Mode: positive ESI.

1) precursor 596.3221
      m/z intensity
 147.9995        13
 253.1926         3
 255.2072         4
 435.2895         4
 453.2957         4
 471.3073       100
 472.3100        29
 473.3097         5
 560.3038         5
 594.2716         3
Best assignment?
Likely formula C29H51NO8S ([M+Na]+, ion C29H51NNaO8S+). Confidence 0.98. RT = 262 s.
Assigned peaks: 147.9995: C5H3NNaO3+
Structure candidates for C29H51NO8S [M+Na]+, most likely first: CC(CCC(O)C(C)C1C(O)CC2C3C(O)CC4CC(O)CCC4(C)C3CCC21C)C(=O)NCCS(=O)(=O)O (in silico), p=7% | CC(CCC(O)C(C)C1CCC2C3C(O)CC4CC(O)CCC4(C)C3CC(O)C12C)C(=O)NCCS(=O)(=O)O (in silico), p=4% | CC(CCCC(C)C1CC(O)C2C3CC(O)C4(O)CC(O)CCC4(C)C3CCC12C)C(=O)NCCS(=O)(=O)O, p=4% | something else, p=85%

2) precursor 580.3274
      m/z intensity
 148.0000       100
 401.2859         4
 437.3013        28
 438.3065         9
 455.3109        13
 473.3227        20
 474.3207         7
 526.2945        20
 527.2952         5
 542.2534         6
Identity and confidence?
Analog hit: a known compound | CC(CCC(=O)NCCS(=O)(=O)O)C1C(O)CC2C3C(O)CC4CC(O)CCC4(C)C3CCC21C | [M+Na]+ | delta +42.0470 | +C3H6. So [M+Na]+ of C29H51NO7S. Treat the relationship as a lead only. RT = 277 s.
Assigned peaks: 455.3109: C27H44NaO4+ | 148.0000: C5H3NNaO3+

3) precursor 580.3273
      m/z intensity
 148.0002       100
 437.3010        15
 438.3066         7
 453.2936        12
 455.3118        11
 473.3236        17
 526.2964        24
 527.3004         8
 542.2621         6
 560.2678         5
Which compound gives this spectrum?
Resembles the [M+Na]+ spectrum of a known compound (CC(CCC(=O)NCCS(=O)(=O)O)C1C(O)CC2C3C(O)CC4CC(O)CCC4(C)C3CCC21C, m/z 538.2809); the precursor differs by +C3H6. So [M+Na]+ of C29H51NO7S. The formula is firmer than the structure. RT = 279 s.
Assigned peaks: 148.0002: C5H3NNaO3+

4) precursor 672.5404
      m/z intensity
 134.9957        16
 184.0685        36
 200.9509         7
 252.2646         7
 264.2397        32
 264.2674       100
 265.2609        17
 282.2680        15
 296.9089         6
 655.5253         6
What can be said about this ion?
Head-group and chain ions give hexosylceramide: HexCer 18:1;O2/14:0, C38H73NO8, [M+H]+. RT = 491 s.
Assigned peaks: 264.2674: C18H34N+

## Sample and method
Source given for the study: animalia
Mass spectrometer: maXis
Preparation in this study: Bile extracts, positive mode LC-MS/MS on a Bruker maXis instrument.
Method: positive mode LC-MS/MS, maXis
Material: bile
Project: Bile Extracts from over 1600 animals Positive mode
